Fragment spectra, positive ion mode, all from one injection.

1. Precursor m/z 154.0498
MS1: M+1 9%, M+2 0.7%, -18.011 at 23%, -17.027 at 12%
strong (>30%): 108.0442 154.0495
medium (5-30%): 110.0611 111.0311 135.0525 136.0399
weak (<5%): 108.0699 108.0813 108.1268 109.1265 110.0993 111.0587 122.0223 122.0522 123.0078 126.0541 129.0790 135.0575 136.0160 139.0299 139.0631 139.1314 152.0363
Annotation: C7H8NO3+; most likely C7H7NO3 as [M+H]+. No structure assigned. Confidence 0.95. RT 1.3 min. Energy setting: 15.
Peak assignments: 108.0442 C6H6NO+ (CH2O2 lost) | 110.0611 C6H8NO+ (CO2 lost) | 126.0541 C6H8NO2+ (CO lost) | 136.0399 C7H6NO2+ (H2O lost) | 154.0495 precursor

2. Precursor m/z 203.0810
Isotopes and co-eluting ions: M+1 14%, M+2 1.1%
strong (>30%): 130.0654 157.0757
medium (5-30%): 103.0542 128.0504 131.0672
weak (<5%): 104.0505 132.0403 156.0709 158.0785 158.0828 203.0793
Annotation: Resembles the [M+H]+ spectrum of 2-Phenyl-1H-imidazole-4-carboxylic acid (O=C(O)c1cnc(-c2ccccc2)[nH]1, m/z 189.0659); the precursor differs by +CH2. So [M+H]+ of C11H10N2O2. Most simply one more CH2 (methylated form or homolog), position undetermined. The formula is firmer than the structure. RT 1.5 min. Energy setting: 15.
Peak assignments: 103.0542 C8H7+ | 104.0505 C7H6N+ (C4H5NO2 lost) | 128.0504 C9H6N+ (C2H5NO2 lost) | 130.0654 C9H8N+ (C2H3NO2 lost) | 157.0757 C10H9N2+ (CH2O2 lost)

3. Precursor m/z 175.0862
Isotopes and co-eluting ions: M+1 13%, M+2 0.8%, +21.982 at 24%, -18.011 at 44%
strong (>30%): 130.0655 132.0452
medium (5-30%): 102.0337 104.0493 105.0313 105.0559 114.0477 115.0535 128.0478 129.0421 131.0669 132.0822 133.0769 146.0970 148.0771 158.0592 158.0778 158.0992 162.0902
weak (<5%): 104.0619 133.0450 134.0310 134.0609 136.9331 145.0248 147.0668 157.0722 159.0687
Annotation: C10H11N2O+; most likely C10H10N2O as [M+H]+. No structure assigned. Confidence 0.84. RT 1.5 min. Energy setting: 15.
Peak assignments: 102.0337 C7H4N+ (C3H7NO lost) | 104.0493 C7H6N+ (C3H5NO lost) | 115.0535 C9H7+ (CH4N2O lost) | 130.0655 C9H8N+ (CH3NO lost) | 132.0452 C8H6NO+ (C2H5N lost) | 132.0822 C9H10N+ (HNCO lost) | 133.0769 C8H9N2+ (C2H2O lost) | 134.0609 C8H8NO+ (C2H3N lost) | 148.0771 C9H10NO+ (HCN lost) | 158.0592 C10H8NO+ (NH3 lost)

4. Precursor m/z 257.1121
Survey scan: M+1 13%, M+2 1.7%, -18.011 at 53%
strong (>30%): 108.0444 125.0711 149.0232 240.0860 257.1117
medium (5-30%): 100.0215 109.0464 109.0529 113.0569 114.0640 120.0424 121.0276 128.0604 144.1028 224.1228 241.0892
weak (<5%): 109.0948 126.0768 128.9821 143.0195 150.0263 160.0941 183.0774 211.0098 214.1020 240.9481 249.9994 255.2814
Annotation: Tentative composition C11H17N2O5+. Confidence 0.65. RT 1.5 min. Energy setting: 15.
Peak assignments: 108.0444 C6H6NO+ | 121.0276 C7H5O2+ | 125.0711 C6H9N2O+ | 144.1028 C7H14NO2+ | 149.0232 C8H5O3+ | 240.0860 C11H14NO5+ (NH3 lost) | 257.1117 precursor
Chance of each structure for C11H16N2O5 [M+H]+: 1-(beta-Ribofuranosyl)-1,4-dihydronicotinamide, NC(=O)C1=CN(C2OC(CO)C(O)C2O)C=CC1, p=47% | not listed, p=53%

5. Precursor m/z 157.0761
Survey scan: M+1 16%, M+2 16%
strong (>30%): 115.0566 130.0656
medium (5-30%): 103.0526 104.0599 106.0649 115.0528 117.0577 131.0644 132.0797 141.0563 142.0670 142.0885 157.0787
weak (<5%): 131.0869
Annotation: Ion formula C10H9N2+; adduct and structure open. Confidence 0.98. RT 1.6 min. Energy setting: 15.
Peak assignments: 130.0656 C9H8N+ (HCN lost)
Chance of each structure for C10H10N2O [M+H-H2O]+: indole-3-acetamide, NC(=O)Cc1c[nH]c2ccccc12, p=8% | (NE)-N-[2-(1H-indol-3-yl)ethylidene]hydroxylamine, ON=CCc1c[nH]c2ccccc12, p=4% | not listed, p=88%

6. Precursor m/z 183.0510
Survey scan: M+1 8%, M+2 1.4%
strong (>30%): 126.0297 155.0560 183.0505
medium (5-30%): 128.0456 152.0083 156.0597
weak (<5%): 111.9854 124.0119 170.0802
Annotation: C6H7N4O3+; most likely C6H6N4O3 as [M+H]+. No structure assigned. Confidence 1.00. RT 1.6 min. Energy setting: 15.
Peak assignments: 126.0297 C4H4N3O2+ (C2H3NO lost) | 128.0456 C4H6N3O2+ (C2HNO lost) | 155.0560 C5H7N4O2+ (CO lost) | 183.0505 precursor
Chance of each structure for C6H6N4O3 [M+H]+: 1-methyluric acid, Cn1c(=O)[nH]c2[nH]c(=O)[nH]c2c1=O, p=37% | 3-methyl-4,9-dihydropurine-2,6,8-trione, CN1C(=O)NC(=O)C2=NC(=O)NC21, p=28% | CN1C(=O)NC(=N)C(=NC=O)C1=O, p=17% | 2-methoxy-7,9-dihydro-1H-purine-6,8-dione, COc1nc2[nH]c(=O)[nH]c2c(=O)[nH]1, p=8% | not listed, p=10%

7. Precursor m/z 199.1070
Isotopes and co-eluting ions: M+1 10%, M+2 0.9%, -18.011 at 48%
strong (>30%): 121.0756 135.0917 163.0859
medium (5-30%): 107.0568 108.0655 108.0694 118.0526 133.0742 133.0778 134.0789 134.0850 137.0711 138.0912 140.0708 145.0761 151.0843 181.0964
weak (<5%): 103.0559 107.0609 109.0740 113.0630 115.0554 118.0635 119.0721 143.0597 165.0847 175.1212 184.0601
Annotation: C9H15N2O3+; most likely C9H14N2O3 as [M+H]+. No structure assigned. Class: Diazines. Confidence 0.93. RT 1.8 min. Energy setting: 15.
Peak assignments: 107.0609 C6H7N2+ (C3H8O3 lost) | 108.0655 C3H10NO3+ (C6H5N lost) | 121.0756 C7H9N2+ (C2H6O3 lost) | 135.0917 C8H11N2+ (CH2O2 + H2O lost) | 137.0711 C7H9N2O+ (C2H6O2 lost) | 138.0912 C8H12NO+ (CH3NO2 lost) | 140.0708 C7H10NO2+ (C2H5NO lost) | 145.0761 C9H9N2+ (3 H2O lost) | 163.0859 C9H11N2O+ (2 H2O lost) | 181.0964 C9H13N2O2+ (H2O lost)
Chance of each structure for C9H14N2O3 [M+H]+: 2-Methyl-3-(2',3',4'-trihydroxybutyl)pyrazine, Cc1nccnc1CC(O)C(O)CO, p=36% | 4-(6-methylpyrazin-2-yl)butane-1,2,3-triol, Cc1cncc(CC(O)C(O)CO)n1, p=17% | not listed, p=47%

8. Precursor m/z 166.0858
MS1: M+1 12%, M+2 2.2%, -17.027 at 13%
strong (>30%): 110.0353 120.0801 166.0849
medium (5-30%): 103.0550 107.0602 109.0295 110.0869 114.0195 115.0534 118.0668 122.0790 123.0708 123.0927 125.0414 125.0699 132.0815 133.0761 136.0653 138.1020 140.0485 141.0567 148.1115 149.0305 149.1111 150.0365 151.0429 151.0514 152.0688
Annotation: Ion formula C9H12NO2+; adduct and structure open. Confidence 0.99. RT 1.8 min. Energy setting: 15.
Peak assignments: 103.0550 C8H7+ (CH5NO2 lost) | 109.0295 C6H5O2+ (C3H7N lost) | 120.0801 C8H10N+ (CH2O2 lost) | 166.0849 precursor
Chance of each structure for C9H11NO2 [M+H]+: Phenylalanine, NC(Cc1ccccc1)C(=O)O, p=7% | phenyl-Alanine, CC(Nc1ccccc1)C(=O)O, p=4% | not listed, p=89%

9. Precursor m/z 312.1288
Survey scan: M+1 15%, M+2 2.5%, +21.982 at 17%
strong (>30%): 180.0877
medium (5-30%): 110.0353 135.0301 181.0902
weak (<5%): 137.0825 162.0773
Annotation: [M+H]+, C12H17N5O5, [nH]1c(N(C)C)nc(=O)c2ncn(C3OC(CO)C(O)C3O)c12, N2,N2-Dimethylguanosine [level 2] Regioisomers cannot be ruled out by MS2. RT 1.9 min. Energy setting: 15.
Peak assignments: 110.0353 C4H4N3O+ | 137.0825 C6H9N4+ | 180.0877 C7H10N5O+ (piece *n1cnc2c(=O)nc(N(C)C)[nH]c21)

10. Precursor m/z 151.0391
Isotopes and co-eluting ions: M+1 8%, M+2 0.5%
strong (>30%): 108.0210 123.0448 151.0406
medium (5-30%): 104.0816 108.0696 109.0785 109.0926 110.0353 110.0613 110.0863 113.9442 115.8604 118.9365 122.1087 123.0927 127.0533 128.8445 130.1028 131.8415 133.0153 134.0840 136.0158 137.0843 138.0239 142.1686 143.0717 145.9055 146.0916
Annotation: Ion formula C8H7O3+; adduct and structure open. Confidence 0.92. RT 2.0 min. Energy setting: 15.
Peak assignments: 123.0448 C7H7O2+ (CO lost) | 151.0406 precursor

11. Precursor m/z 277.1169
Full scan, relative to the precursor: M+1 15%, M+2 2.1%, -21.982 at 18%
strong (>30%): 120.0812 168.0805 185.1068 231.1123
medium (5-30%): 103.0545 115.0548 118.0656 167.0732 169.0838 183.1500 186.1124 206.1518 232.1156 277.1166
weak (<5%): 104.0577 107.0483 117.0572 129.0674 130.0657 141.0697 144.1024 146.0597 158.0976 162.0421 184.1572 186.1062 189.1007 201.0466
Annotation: C14H17N2O4+; most likely C14H16N2O4 as [M+H]+. No structure assigned. Confidence 0.94. RT 2.0 min. Energy setting: 15.
Peak assignments: 103.0545 C8H7+ | 115.0548 C9H7+ | 118.0656 C8H8N+ | 120.0812 C8H10N+ | 130.0657 C9H8N+ | 141.0697 C11H9+ | 168.0805 C12H10N+ | 185.1068 C12H13N2+ (C2H4O4 lost) | 231.1123 C13H15N2O2+ (CH2O2 lost) | 277.1166 precursor
Chance of each structure for C14H16N2O4 [M+H]+: N#CCCC(NC(Cc1ccccc1)C(=O)O)C(=O)O (in silico), p=16% | not listed, p=84%

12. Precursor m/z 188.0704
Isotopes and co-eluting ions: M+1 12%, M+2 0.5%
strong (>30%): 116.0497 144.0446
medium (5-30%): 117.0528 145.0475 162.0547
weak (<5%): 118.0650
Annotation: Ion formula C11H10NO2+; adduct and structure open. Confidence 0.96. RT 2.0 min. Energy setting: 15.
Peak assignments: 116.0497 C8H6N+ (C3H4O2 lost) | 144.0446 C9H6NO+ (C2H4O lost) | 162.0547 C9H8NO2+ (C2H2 lost)

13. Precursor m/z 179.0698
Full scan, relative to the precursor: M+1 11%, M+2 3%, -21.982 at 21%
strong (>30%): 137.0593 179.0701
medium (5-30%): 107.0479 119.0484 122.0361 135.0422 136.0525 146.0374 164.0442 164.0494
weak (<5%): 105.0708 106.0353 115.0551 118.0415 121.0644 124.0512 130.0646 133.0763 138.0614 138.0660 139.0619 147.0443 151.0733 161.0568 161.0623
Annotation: Ion formula C10H11O3+; adduct and structure open. Confidence 1.00. RT 2.2 min. Energy setting: 15.
Peak assignments: 107.0479 C7H7O+ (C3H4O2 lost) | 119.0484 C8H7O+ (C2H4O2 lost) | 137.0593 C8H9O2+ (C2H2O lost) | 179.0701 precursor

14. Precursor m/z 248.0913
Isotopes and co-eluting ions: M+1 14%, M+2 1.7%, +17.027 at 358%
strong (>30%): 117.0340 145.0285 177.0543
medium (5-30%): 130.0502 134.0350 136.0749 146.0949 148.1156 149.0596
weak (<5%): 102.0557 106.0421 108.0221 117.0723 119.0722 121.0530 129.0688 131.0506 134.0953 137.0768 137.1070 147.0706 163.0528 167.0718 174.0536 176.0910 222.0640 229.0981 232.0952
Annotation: C13H14NO4+; most likely C13H13NO4 as [M+H]+. No structure assigned. Confidence 0.80. RT 2.3 min. Energy setting: 15.
Peak assignments: 117.0340 C8H5O+ | 130.0502 C5H8NO3+ | 136.0749 C8H10NO+ | 145.0285 C9H5O2+ | 149.0596 C9H9O2+ (C4H5NO2 lost) | 177.0543 C10H9O3+ (C3H5NO lost)
Chance of each structure for C13H13NO4 [M+H]+: 2-cyanoethyl (E)-3-(4-hydroxy-3-methoxyphenyl)prop-2-enoate, COc1cc(C=CC(=O)OCCC#N)ccc1O, p=22% | C=CC(=O)NC(=O)C=Cc1ccc(O)c(OC)c1 (in silico), p=4% | not listed, p=74%

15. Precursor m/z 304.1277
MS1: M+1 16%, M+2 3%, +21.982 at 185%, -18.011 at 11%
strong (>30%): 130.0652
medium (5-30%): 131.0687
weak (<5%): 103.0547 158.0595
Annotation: C15H18N3O4+; most likely C15H17N3O4 as [M+H]+. No structure assigned. Confidence 0.99. RT 2.4 min. Energy setting: 15.
Peak assignments: 130.0652 C9H8N+
Chance of each structure for C15H17N3O4 [M+H]+: indol-3-ylacetylglutamine, NC(=O)CCC(NC(=O)Cc1c[nH]c2ccccc12)C(=O)O, p=21% | NC(=O)C(CCC(=O)O)NC(=O)Cc1c[nH]c2ccccc12 (in silico), p=3% | not listed, p=76%

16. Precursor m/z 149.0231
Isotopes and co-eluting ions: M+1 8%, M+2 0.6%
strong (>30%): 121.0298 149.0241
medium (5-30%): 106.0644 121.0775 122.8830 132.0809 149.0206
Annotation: Ion formula C8H5O3+; adduct and structure open. Confidence 0.90. RT 2.5 min. Energy setting: 15.
Peak assignments: 121.0298 C7H5O2+ (CO lost) | 149.0241 precursor

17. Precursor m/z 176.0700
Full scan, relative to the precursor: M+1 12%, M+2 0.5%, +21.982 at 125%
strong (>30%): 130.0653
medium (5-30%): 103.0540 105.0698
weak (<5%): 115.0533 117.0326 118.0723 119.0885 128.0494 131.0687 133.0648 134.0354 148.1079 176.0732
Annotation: C10H10NO2+; most likely C10H9NO2 as [M+H]+. No structure assigned. Class: Indoles and derivatives. Confidence 0.95. RT 2.8 min. Energy setting: 15.
Peak assignments: 103.0540 C8H7+ (C2H3NO2 lost) | 105.0698 C8H9+ (C2HNO2 lost) | 130.0653 C9H8N+ (CH2O2 lost)
Chance of each structure for C10H9NO2 [M+H]+: Indole-3-acetic acid, O=C(O)Cc1c[nH]c2ccccc12, p=46% | not listed, p=54%

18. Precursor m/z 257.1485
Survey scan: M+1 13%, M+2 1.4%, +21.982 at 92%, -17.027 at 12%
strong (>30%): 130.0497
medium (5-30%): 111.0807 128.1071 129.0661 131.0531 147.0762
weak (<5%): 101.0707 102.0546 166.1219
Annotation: C12H21N2O4+; most likely C12H20N2O4 as [M+H]+. No structure assigned. Confidence 0.94. RT 2.9 min. Energy setting: 15.
Peak assignments: 111.0807 C7H11O+ | 128.1071 C7H14NO+ | 129.0661 C5H9N2O2+ | 130.0497 C5H8NO3+ | 147.0762 C5H11N2O3+
Chance of each structure for C12H20N2O4 [M+H]+: C=CCCCCC(=O)NC(CCC(N)=O)C(=O)O (in silico), p=8% | N(2)-[(2E)-3-methylhex-2-enoyl]-glutamine, CCCC(C)=CC(=O)NC(CCC(N)=O)C(=O)O, p=3% | not listed, p=89%

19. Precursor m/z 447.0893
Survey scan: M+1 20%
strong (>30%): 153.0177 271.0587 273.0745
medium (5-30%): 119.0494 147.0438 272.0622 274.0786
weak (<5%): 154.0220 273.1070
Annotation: C21H19O11+; most likely C21H18O11 as [M+H]+. No structure assigned. Confidence 0.94. RT 3.7 min. Energy setting: 15.
Peak assignments: 119.0494 C8H7O+ | 147.0438 C9H7O2+ | 153.0177 C7H5O4+ | 271.0587 C15H11O5+ | 273.0745 C15H13O5+
Chance of each structure for C21H18O11 [M+H]+: O=C(O)C1OC(Oc2cc(O)c3c(=O)c(-c4ccc(O)cc4)coc3c2)C(O)C(O)C1O, p=16% | not listed, p=84%

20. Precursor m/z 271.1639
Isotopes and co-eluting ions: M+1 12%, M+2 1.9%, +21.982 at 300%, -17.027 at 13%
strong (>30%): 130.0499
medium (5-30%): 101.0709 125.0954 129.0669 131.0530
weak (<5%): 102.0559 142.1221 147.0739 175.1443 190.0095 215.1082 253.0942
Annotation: C13H23N2O4+; most likely C13H22N2O4 as [M+H]+. No structure assigned. Confidence 0.92. RT 4.2 min. Energy setting: 15.
Peak assignments: 101.0709 C4H9N2O+ | 125.0954 C8H13O+ | 129.0669 C5H9N2O2+ | 130.0499 C5H8NO3+

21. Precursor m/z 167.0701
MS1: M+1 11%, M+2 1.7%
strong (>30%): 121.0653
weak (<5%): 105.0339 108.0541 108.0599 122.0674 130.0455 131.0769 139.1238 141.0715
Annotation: C9H11O3+; most likely C9H10O3 as [M+H]+. No structure assigned. Confidence 0.98. RT 4.9 min. Energy setting: 15.
Peak assignments: 105.0339 C7H5O+ (C2H6O2 lost) | 121.0653 C8H9O+ (CH2O2 lost)
Chance of each structure for C9H10O3 [M+H]+: 3-Methoxyphenylacetic acid, COc1cccc(CC(=O)O)c1, p=21% | not listed, p=79%

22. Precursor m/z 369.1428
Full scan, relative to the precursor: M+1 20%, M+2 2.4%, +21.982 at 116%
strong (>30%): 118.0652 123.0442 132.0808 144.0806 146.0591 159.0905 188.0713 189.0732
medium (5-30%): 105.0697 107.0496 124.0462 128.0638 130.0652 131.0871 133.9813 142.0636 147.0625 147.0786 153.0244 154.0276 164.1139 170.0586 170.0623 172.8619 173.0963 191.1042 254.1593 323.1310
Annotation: C20H21N2O5+; most likely C20H20N2O5 as [M+H]+. No structure assigned. Confidence 0.90. RT 5.3 min. Energy setting: 15.
Peak assignments: 105.0697 C8H9+ | 107.0496 C7H7O+ | 118.0652 C8H8N+ | 123.0442 C7H7O2+ | 130.0652 C9H8N+ | 132.0808 C9H10N+ | 144.0806 C10H10N+ | 146.0591 C9H8NO+ | 159.0905 C10H11N2+ | 173.0963 C12H13O+ | 188.0713 C11H10NO2+
Chance of each structure for C20H20N2O5 [M+H]+: O=C(CCc1ccc(O)c(O)c1)NC(Cc1c[nH]c2ccccc12)C(=O)O (in silico), p=20% | not listed, p=80%

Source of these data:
Acquired on: Waters SYNAPT G2-S
